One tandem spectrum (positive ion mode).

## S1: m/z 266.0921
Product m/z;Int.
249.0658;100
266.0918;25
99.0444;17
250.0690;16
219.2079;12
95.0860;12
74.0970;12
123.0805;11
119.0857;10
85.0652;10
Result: Ion C15H12N3O2+; neutral C15H11N3O2, RDBE 12; structure open. It comes off at 2.6 min.
Assigned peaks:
99.0444 C5H7O2+
249.0658 C15H9N2O2+
266.0918 C15H12N3O2+ precursor

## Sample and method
Source given for the study: environmental samples
Mass spectrometer: Q Exactive HF
Preparation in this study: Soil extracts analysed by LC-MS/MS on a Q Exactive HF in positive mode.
Method: positive mode LC-MS/MS, Q Exactive HF
Material: forest soil
Setting: forest
Project: Tuebingen Forest Soil Meta-Metabolome
